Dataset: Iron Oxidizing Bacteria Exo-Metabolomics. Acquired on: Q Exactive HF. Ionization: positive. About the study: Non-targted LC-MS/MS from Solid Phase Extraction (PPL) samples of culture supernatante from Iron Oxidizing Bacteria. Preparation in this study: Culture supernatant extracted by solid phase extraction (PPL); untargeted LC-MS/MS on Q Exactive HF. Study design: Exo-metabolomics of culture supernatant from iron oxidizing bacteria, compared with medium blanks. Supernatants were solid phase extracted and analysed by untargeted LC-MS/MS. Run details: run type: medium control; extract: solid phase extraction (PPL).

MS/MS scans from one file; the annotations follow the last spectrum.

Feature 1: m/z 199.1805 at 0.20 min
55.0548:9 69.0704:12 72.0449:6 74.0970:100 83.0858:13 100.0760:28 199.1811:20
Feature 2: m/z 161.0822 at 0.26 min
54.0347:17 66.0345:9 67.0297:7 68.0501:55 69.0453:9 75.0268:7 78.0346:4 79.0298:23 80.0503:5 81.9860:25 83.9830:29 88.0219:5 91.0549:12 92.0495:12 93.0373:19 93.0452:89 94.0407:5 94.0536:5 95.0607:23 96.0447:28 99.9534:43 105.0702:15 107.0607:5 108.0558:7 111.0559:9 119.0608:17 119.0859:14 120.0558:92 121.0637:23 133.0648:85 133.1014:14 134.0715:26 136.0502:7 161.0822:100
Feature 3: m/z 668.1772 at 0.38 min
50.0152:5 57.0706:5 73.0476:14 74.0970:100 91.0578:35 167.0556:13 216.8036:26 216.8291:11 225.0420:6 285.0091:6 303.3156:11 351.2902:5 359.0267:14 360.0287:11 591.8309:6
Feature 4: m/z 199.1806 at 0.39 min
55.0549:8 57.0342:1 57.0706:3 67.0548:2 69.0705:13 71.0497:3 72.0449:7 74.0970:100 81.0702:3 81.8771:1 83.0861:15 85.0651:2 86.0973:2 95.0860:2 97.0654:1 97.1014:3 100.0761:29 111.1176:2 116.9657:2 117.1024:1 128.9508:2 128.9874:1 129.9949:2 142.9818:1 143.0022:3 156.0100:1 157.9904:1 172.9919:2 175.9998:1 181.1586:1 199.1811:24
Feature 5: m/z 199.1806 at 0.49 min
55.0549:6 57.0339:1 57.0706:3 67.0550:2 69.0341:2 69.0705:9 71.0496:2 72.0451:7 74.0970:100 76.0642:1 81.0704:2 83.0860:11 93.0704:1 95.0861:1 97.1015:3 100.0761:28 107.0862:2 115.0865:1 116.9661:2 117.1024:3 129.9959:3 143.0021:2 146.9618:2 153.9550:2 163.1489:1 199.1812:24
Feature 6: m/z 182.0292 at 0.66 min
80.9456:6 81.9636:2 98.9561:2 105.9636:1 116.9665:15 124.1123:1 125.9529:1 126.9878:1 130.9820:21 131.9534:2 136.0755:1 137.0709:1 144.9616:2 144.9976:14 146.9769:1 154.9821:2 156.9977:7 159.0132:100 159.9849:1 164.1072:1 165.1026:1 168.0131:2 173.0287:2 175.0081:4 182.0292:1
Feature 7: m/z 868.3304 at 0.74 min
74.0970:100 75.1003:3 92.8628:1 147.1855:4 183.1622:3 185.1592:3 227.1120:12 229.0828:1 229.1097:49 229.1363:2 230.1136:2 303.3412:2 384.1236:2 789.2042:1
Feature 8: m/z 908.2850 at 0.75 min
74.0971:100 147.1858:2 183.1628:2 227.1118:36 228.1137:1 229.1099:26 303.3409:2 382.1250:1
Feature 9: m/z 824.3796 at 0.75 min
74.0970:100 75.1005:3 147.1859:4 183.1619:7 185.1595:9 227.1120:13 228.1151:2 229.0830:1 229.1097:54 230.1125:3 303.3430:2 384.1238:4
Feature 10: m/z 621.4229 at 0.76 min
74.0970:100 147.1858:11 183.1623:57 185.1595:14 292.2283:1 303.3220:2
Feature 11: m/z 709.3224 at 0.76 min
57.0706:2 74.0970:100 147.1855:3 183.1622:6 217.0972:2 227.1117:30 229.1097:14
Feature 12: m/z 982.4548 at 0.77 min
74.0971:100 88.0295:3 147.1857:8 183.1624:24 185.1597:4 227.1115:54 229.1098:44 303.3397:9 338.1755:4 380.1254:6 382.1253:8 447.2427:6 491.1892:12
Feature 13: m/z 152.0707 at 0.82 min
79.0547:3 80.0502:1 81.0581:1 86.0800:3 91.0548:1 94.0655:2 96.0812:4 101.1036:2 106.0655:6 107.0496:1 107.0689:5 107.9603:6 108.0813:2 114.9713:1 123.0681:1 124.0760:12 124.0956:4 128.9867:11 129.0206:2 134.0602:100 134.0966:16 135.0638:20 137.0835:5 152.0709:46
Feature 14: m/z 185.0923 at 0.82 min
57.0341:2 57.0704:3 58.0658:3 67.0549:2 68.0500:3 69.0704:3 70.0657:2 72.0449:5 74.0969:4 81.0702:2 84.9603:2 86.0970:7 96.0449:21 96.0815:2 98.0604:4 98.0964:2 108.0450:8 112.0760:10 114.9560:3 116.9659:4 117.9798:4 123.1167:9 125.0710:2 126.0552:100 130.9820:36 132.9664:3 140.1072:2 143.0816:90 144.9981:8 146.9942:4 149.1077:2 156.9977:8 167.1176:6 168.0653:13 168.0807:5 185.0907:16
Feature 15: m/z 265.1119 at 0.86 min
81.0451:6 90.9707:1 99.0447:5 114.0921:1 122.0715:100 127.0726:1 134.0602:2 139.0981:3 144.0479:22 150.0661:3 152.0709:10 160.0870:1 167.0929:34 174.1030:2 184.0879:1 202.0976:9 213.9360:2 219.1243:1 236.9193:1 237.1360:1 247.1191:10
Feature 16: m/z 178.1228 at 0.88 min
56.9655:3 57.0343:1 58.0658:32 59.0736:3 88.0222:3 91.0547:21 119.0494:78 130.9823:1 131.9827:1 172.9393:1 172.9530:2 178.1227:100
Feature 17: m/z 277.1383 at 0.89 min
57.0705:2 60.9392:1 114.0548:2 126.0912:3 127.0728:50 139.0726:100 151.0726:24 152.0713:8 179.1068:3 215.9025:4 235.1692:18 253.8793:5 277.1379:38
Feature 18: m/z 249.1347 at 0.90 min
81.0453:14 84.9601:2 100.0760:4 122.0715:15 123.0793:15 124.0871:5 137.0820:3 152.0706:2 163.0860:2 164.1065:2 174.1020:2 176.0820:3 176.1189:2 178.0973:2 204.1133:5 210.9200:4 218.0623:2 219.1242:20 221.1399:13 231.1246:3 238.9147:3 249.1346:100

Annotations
1 (199.1805): Ion C11H23N2O+, likely [M+H]+ of C11H22N2O; structure open. Likely class: Organic carbonic acids and derivatives. Confidence 0.96.
Peak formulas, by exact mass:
55.0548 C4H7+
69.0704 C5H9+
72.0449 C3H6NO+
74.0970 C4H12N+
83.0858 C6H11+
100.0760 C5H10NO+ (loss of C6H13N)
199.1811 C11H23N2O+ (precursor)
Chance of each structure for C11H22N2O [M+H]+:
3-cyclohexyl-1,1-diethylurea, CCN(CC)C(=O)NC1CCCCC1, p=0.20
other, p=0.80
2 (161.0822): The ion is C8H9N4+.
Peak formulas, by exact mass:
54.0347 C3H4N+
66.0345 C4H4N+ (loss of C4H5N3)
67.0297 C3H3N2+ (loss of C5H6N2)
68.0501 C4H6N+ (loss of C4H3N3)
69.0453 C3H5N2+ (loss of C5H4N2)
79.0298 C4H3N2+ (loss of C4H6N2)
80.0503 C5H6N+ (loss of C3H3N3)
92.0495 C6H6N+ (loss of C2H3N3)
93.0452 C5H5N2+ (loss of C3H4N2)
95.0607 C5H7N2+ (loss of C3H2N2)
107.0607 C6H7N2+ (loss of C2H2N2)
108.0558 C5H6N3+ (loss of C3H3N)
119.0608 C7H7N2+ (loss of CH2N2)
120.0558 C6H6N3+ (loss of C2H3N)
121.0637 C6H7N3+•
133.0648 C7H7N3+•
134.0715 C7H8N3+ (loss of HCN)
161.0822 C8H9N4+ (precursor)
3 (668.1772): Not annotated.
4 (199.1806): The ion is C11H23N2O+. Possibly formed in the source.
Peak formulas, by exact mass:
55.0549 C4H7+
69.0705 C5H9+
72.0449 C3H6NO+
74.0970 C4H12N+
83.0861 C6H11+
100.0761 C5H10NO+ (loss of C6H13N)
199.1811 C11H23N2O+ (precursor)
5 (199.1806): The ion is C11H23N2O+. Likely class: Organic carbonic acids and derivatives. Possibly formed in the source. Confidence 1.00.
Peak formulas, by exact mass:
55.0549 C4H7+
69.0705 C5H9+
72.0451 C3H6NO+
74.0970 C4H12N+
83.0860 C6H11+
100.0761 C5H10NO+ (loss of C6H13N)
199.1812 C11H23N2O+ (precursor)
6 (182.0292): Unassigned.
7 (868.3304): Unassigned.
8 (908.2850): No confident match or formula.
9 (824.3796): No confident match or formula.
10 (621.4229): No confident match or formula.
11 (709.3224): No annotation.
12 (982.4548): Unassigned.
13 (152.0707): The ion is C8H10NO2+. Possibly formed in the source.
Peak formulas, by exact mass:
106.0655 C7H8N+ (loss of CH2O2)
124.0760 C7H10NO+ (loss of CO)
134.0602 C8H8NO+ (loss of H2O)
152.0709 C8H10NO2+ (precursor)
14 (185.0923): The ion is C8H13N2O3+. Confidence 0.99.
Peak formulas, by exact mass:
72.0449 C3H6NO+
86.0970 C5H12N+ (loss of C3HNO3)
96.0449 C5H6NO+ (loss of C3H7NO2)
108.0450 C6H6NO+ (loss of C2H7NO2)
112.0760 C6H10NO+ (loss of C2H3NO2)
126.0552 C6H8NO2+ (loss of C2H5NO)
143.0816 C6H11N2O2+ (loss of C2H2O)
168.0653 C8H10NO3+ (loss of NH3)
185.0907 C8H13N2O3+ (precursor)
15 (265.1119): The ion is C12H17N4OS+. Likely class: Diazines.
Peak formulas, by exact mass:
81.0451 C4H5N2+
122.0715 C6H8N3+
144.0479 C6H10NOS+
167.0929 C7H11N4O+ (loss of C5H6S)
202.0976 C11H12N3O+ (loss of CH5NS)
16 (178.1228): The ion is C11H16NO+. Likely class: Benzene and substituted derivatives. Confidence 1.00.
Peak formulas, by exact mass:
58.0658 C3H8N+
91.0547 C7H7+ (loss of C4H9NO)
119.0494 C8H7O+ (loss of C3H9N)
178.1227 C11H16NO+ (precursor)
Chance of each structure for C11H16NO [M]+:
(3-formylphenyl)methyl-trimethylazanium, C[N+](C)(C)Cc1cccc(C=O)c1, p=0.34
(2-formylphenyl)methyl-trimethylazanium, C[N+](C)(C)Cc1ccccc1C=O, p=0.27
trimethyl(phenacyl)azanium, C[N+](C)(C)CC(=O)c1ccccc1, p=0.16
(4-formylphenyl)methyl-trimethylazanium, C[N+](C)(C)Cc1ccc(C=O)cc1, p=0.04
other, p=0.19
17 (277.1383): Not annotated.
18 (249.1347): The ion is C12H17N4O2+. Likely class: Diazines.
Peak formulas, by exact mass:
81.0453 C4H5N2+
100.0760 C5H10NO+
122.0715 C6H8N3+
123.0793 C6H9N3+•
124.0871 C6H10N3+
137.0820 C6H9N4+
152.0706 C8H10NO2+ (loss of C4H7N3)
176.0820 C9H10N3O+ (loss of C3H7NO)
176.1189 C10H14N3+ (loss of C2H3NO2)
178.0973 C9H12N3O+ (loss of C3H5NO)
204.1133 C11H14N3O+ (loss of CH3NO)
219.1242 C11H15N4O+ (loss of CH2O)
231.1246 C12H15N4O+ (loss of H2O)
249.1346 C12H17N4O2+ (precursor)
